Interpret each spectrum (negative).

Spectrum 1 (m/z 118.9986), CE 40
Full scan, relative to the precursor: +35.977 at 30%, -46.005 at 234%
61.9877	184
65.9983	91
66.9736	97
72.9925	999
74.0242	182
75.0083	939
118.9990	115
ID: The ion is C3H3O5-. tR 6.8 min.
Annotated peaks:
  118.9990 C3H3O5- (precursor)
  75.0083 C2H3O3-
  72.9925 C2HO3-

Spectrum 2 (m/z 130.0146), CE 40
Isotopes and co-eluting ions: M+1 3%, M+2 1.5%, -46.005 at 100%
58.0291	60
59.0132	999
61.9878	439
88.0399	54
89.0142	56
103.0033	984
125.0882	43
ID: The ion is C4H4NO4-. tR 6.9 min.
Annotated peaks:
  103.0033 C3H3O4-
  59.0132 C2H3O2-
  58.0291 C2H4NO-

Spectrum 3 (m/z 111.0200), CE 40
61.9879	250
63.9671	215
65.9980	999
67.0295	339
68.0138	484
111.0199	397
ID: The ion is C4H3N2O2-. tR 6.9 min.
Annotated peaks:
  111.0199 C4H3N2O2- (precursor)
  68.0138 C3H2NO-
  67.0295 C3H3N2-
  65.9980 C3NO-

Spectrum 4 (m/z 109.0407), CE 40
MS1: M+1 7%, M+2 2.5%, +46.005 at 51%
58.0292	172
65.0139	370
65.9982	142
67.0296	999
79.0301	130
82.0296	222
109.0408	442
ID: C5H5N2O-; most likely C5H6N2O as [M-H]-. No structure assigned. tR 7.0 min.
Structure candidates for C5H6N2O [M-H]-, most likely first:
  N-[(Z)-2-cyanoethenyl]acetamide, CC(=O)NC=CC#N 48%
  N-(1-cyanoethenyl)acetamide, C=C(C#N)NC(C)=O 8%
  1-acetylaziridine-2-carbonitrile, CC(=O)N1CC1C#N 4%
  2-(2,5-dihydro-1,2-oxazol-3-yl)acetonitrile, N#CCC1=CCON1 3%
  none of these 37%
Annotated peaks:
  109.0408 C5H5N2O- (precursor)
  82.0296 C4H4NO-
  79.0301 C4H3N2-
  67.0296 C3H3N2-
  65.9982 C3NO-
  65.0139 C3HN2-

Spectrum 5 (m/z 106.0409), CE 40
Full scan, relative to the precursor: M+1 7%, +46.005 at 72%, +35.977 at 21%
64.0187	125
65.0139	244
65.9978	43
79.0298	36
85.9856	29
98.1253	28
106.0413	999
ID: C5H4N3-; most likely C5H5N3 as [M-H]-. No structure assigned. tR 7.0 min.
Annotated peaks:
  106.0413 C5H4N3- (precursor)
  79.0298 C4H3N2-
  65.0139 C3HN2-
  64.0187 C4H2N-

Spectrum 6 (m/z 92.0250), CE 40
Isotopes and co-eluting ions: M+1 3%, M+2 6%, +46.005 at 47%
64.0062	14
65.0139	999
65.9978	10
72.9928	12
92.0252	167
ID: C4H2N3-; most likely C4H3N3 as [M-H]-. No structure assigned. tR 7.1 min.
Structure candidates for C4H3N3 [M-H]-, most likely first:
  2-(aminomethylidene)propanedinitrile, N#CC(C#N)=CN 29%
  2-aminobut-2-enedinitrile, N#CC=C(N)C#N 5%
  1H-pyrazole-4-carbonitrile, N#Cc1cn[nH]c1 4%
  none of these 62%
Annotated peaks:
  92.0252 C4H2N3- (precursor)
  65.0139 C3HN2-

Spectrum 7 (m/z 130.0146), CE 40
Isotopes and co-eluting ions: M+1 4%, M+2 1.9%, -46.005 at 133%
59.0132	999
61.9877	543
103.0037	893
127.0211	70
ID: The ion is C4H4NO4-. tR 7.1 min.
Annotated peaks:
  103.0037 C3H3O4-
  59.0132 C2H3O2-

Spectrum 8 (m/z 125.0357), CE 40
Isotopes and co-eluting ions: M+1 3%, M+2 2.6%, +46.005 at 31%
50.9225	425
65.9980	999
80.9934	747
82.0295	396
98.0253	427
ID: C5H5N2O2-; most likely C5H6N2O2 as [M-H]-. No structure assigned. tR 7.1 min.
Structure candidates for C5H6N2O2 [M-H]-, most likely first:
  Thymine, Cc1cnc(O)nc1O 17%
  6-methyl-1H-pyrimidine-2,4-dione, Cc1cc(=O)[nH]c(=O)[nH]1 5%
  5-hydroxy-6-methyl-1H-pyrimidin-2-one, Cc1[nH]c(=O)ncc1O 4%
  none of these 74%
Annotated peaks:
  98.0253 C4H4NO2-
  82.0295 C4H4NO-
  65.9980 C3NO-

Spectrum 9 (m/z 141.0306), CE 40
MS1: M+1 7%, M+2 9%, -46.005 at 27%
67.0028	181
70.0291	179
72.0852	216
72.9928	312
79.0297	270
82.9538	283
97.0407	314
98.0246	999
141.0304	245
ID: The ion is C5H5N2O3-. tR 7.2 min.
Annotated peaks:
  141.0304 C5H5N2O3- (precursor)
  98.0246 C4H4NO2-
  97.0407 C4H5N2O-
  79.0297 C4H3N2-
  72.9928 C2HO3-
  70.0291 C3H4NO-

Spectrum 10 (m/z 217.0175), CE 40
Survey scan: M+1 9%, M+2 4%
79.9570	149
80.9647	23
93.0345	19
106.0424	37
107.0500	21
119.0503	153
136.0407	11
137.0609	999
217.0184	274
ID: C8H9O5S-; most likely C8H10O5S as [M-H]-. No structure assigned. tR 7.3 min.
Structure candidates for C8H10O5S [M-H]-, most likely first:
  Tyrosol 4-sulfate, O=S(=O)(O)Oc1ccc(CCO)cc1 44%
  none of these 56%
Annotated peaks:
  217.0184 C8H9O5S- (precursor)
  137.0609 C8H9O2-
  119.0503 C8H7O-

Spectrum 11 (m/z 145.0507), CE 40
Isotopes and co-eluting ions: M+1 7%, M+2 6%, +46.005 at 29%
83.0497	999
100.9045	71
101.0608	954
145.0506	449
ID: The ion is C6H9O4-. tR 7.3 min.
Annotated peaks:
  145.0506 C6H9O4- (precursor)
  101.0608 C5H9O2-
  83.0497 C5H7O-

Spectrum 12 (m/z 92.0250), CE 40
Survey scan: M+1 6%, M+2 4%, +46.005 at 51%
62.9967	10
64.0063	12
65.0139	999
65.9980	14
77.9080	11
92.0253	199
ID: C4H2N3-; most likely C4H3N3 as [M-H]-. No structure assigned. Class: Organonitrogen compounds. tR 7.3 min.
Structure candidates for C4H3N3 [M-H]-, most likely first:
  2-(aminomethylidene)propanedinitrile, N#CC(C#N)=CN 29%
  2-aminobut-2-enedinitrile, N#CC=C(N)C#N 5%
  1H-pyrazole-4-carbonitrile, N#Cc1cn[nH]c1 4%
  none of these 62%
Annotated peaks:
  92.0253 C4H2N3- (precursor)
  65.0139 C3HN2-

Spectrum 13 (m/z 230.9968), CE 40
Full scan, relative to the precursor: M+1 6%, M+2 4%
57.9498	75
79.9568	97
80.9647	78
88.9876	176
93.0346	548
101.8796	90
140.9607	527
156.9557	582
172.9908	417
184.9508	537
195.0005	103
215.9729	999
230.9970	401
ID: C8H7O6S-; most likely C8H8O6S as [M-H]-. No structure assigned. tR 7.3 min.
Annotated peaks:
  230.9970 C8H7O6S- (precursor)
  215.9729 C7H4O6S-•
  172.9908 C6H5O4S-
  93.0346 C6H5O-
  88.9876 C2HO4-
  80.9647 HO3S-

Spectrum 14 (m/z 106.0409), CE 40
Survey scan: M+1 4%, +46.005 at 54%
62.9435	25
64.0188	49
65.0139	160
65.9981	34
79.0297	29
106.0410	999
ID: C5H4N3-; most likely C5H5N3 as [M-H]-. No structure assigned. tR 7.4 min.
Annotated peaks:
  106.0410 C5H4N3- (precursor)
  79.0297 C4H3N2-
  65.0139 C3HN2-
  64.0188 C4H2N-

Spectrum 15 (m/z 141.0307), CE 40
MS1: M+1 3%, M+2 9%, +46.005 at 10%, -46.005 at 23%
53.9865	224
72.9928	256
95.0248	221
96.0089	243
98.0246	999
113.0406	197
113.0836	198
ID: The ion is C5H5N2O3-. tR 7.4 min.
Annotated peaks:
  98.0246 C4H4NO2-
  96.0089 C4H2NO2-
  95.0248 C4H3N2O-
  72.9928 C2HO3-

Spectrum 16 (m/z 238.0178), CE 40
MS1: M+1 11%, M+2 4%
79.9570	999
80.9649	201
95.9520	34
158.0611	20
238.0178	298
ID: C10H8NO4S-; most likely C10H9NO4S as [M-H]-. No structure assigned. tR 7.4 min.
Annotated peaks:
  238.0178 C10H8NO4S- (precursor)
  80.9649 HO3S-

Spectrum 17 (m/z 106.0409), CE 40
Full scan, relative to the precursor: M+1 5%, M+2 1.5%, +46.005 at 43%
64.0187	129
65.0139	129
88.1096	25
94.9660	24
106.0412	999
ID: C5H4N3-; most likely C5H5N3 as [M-H]-. No structure assigned. tR 7.6 min.
Structure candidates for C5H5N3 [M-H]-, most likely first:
  5H-imidazo[1,2-b]pyrazole, c1cn2[nH]ccc2n1 14%
  none of these 86%
Annotated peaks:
  106.0412 C5H4N3- (precursor)
  65.0139 C3HN2-
  64.0187 C4H2N-

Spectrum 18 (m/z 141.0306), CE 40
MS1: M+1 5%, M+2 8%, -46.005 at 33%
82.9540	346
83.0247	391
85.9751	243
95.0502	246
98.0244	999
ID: The ion is C5H5N2O3-. tR 7.6 min.
Annotated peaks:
  98.0244 C4H4NO2-
  83.0247 C3H3N2O-

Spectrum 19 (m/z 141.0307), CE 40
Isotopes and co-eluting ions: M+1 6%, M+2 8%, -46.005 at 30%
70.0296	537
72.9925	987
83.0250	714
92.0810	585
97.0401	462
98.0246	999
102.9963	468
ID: The ion is C5H5N2O3-. tR 7.7 min.
Annotated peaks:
  98.0246 C4H4NO2-
  97.0401 C4H5N2O-
  83.0250 C3H3N2O-
  72.9925 C2HO3-
  70.0296 C3H4NO-

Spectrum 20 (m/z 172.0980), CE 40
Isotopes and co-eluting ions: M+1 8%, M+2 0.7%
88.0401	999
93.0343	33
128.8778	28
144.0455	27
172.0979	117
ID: C8H14NO3-; most likely C8H15NO3 as [M-H]-. No structure assigned. tR 7.8 min.
Annotated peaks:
  172.0979 C8H14NO3- (precursor)
  88.0401 C3H6NO2-

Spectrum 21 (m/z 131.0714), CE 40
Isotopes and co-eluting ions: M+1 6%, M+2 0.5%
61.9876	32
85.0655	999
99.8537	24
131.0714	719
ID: The ion is C6H11O3-. tR 7.8 min.
Annotated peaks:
  131.0714 C6H11O3- (precursor)
  85.0655 C5H9O-

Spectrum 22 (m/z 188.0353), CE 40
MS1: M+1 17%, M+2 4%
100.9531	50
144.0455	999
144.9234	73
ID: C10H6NO3-; most likely C10H7NO3 as [M-H]-. No structure assigned. tR 7.9 min.
Structure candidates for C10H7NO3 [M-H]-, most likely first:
  Kynurenic acid, O=C(O)c1cc(=O)c2ccccc2[nH]1 17%
  alpha-cyano-4-hydroxycinnamic acid, N#CC(=Cc1ccc(O)cc1)C(=O)O 6%
  2-cyano-3-(3-hydroxyphenyl)-2-propenoic acid, N#CC(=Cc1cccc(O)c1)C(=O)O 3%
  none of these 74%
Annotated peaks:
  144.0455 C9H6NO-

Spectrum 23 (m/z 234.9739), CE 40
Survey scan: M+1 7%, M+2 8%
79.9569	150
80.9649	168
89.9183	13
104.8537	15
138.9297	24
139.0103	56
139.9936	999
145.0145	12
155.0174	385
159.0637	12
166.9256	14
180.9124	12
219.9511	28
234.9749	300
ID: C7H7O5S2-; most likely C7H8O5S2 as [M-H]-. No structure assigned. tR 7.9 min.
Annotated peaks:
  234.9749 C7H7O5S2- (precursor)
  155.0174 C7H7O2S-
  139.9936 C6H4O2S-•
  80.9649 HO3S-

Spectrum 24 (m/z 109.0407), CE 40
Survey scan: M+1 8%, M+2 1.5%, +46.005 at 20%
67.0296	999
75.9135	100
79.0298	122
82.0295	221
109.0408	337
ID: C5H5N2O-; most likely C5H6N2O as [M-H]-. No structure assigned. tR 7.9 min.
Structure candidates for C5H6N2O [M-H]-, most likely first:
  1-Acetylimidazole, CC(=O)n1ccnc1 30%
  none of these 70%
Annotated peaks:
  109.0408 C5H5N2O- (precursor)
  82.0295 C4H4NO-
  79.0298 C4H3N2-
  67.0296 C3H3N2-

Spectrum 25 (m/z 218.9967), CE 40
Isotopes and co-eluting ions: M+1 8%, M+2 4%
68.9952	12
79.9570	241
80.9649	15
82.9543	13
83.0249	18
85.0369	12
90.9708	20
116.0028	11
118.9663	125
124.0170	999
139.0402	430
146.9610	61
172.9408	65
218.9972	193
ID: C7H7O6S-; most likely C7H8O6S as [M-H]-. No structure assigned. tR 8.0 min.
Structure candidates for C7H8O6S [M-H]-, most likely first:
  (4-hydroxy-2-methoxyphenyl) hydrogen sulfate, COc1cc(O)ccc1OS(=O)(=O)O 15%
  COc1cc(OS(=O)(=O)O)ccc1O (in silico) 7%
  2-methylpyrogallol sulfate, COc1c(O)cccc1OS(=O)(=O)O 6%
  none of these 72%
Annotated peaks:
  218.9972 C7H7O6S- (precursor)
  139.0402 C7H7O3-
  124.0170 C6H4O3-•

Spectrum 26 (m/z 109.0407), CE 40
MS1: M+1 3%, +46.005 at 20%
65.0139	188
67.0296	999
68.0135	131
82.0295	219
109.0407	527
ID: C5H5N2O-; most likely C5H6N2O as [M-H]-. No structure assigned. tR 8.1 min.
Structure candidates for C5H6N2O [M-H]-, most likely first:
  N-[(Z)-2-cyanoethenyl]acetamide, CC(=O)NC=CC#N 43%
  N-(1-cyanoethenyl)acetamide, C=C(C#N)NC(C)=O 8%
  none of these 49%
Annotated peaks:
  109.0407 C5H5N2O- (precursor)
  82.0295 C4H4NO-
  68.0135 C3H2NO-
  67.0296 C3H3N2-
  65.0139 C3HN2-

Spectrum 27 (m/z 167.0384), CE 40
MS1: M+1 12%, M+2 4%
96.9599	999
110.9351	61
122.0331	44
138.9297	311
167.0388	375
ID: C5H11O4S-; most likely C5H12O4S as [M-H]-. No structure assigned. tR 8.1 min.
Structure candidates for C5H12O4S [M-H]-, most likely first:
  1-pentanol sulfate, CCCCCOS(=O)(=O)O 13%
  none of these 87%
Annotated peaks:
  167.0388 C5H11O4S- (precursor)
  96.9599 HO4S-

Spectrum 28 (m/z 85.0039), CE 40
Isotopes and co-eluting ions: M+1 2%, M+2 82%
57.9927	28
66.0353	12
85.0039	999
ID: C2HN2O2-; most likely C2H2N2O2 as [M-H]-. No structure assigned. tR 8.4 min.
Structure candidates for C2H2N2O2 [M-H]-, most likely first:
  1-cyano-N-hydroxyformamide, N#CC(=O)NO 6%
  1,2,4-oxadiazol-3-one, O=c1nco[nH]1 4%
  1,2,5-oxadiazol-3-one, Oc1cnon1 (in silico) 3%
  none of these 87%
Annotated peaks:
  85.0039 C2HN2O2- (precursor)
  57.9927 CNO2-

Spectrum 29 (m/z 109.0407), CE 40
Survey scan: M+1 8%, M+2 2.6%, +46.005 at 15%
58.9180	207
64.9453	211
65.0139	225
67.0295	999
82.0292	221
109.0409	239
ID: C5H5N2O-; most likely C5H6N2O as [M-H]-. No structure assigned. tR 8.4 min.
Structure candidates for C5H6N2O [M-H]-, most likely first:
  N-[(Z)-2-cyanoethenyl]acetamide, CC(=O)NC=CC#N 43%
  N-(1-cyanoethenyl)acetamide, C=C(C#N)NC(C)=O 8%
  none of these 49%
Annotated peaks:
  109.0409 C5H5N2O- (precursor)
  82.0292 C4H4NO-
  67.0295 C3H3N2-
  65.0139 C3HN2-

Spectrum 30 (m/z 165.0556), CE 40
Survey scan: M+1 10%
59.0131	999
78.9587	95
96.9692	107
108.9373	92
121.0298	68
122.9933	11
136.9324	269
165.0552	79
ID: The ion is C9H9O3-. tR 8.5 min.
Annotated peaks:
  165.0552 C9H9O3- (precursor)
  121.0298 C7H5O2-
  59.0131 C2H3O2-

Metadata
Sample origin: Canis lupus familiaris
MS platform: Thermo Q Exactive Orbitrap
Material: serum
Sample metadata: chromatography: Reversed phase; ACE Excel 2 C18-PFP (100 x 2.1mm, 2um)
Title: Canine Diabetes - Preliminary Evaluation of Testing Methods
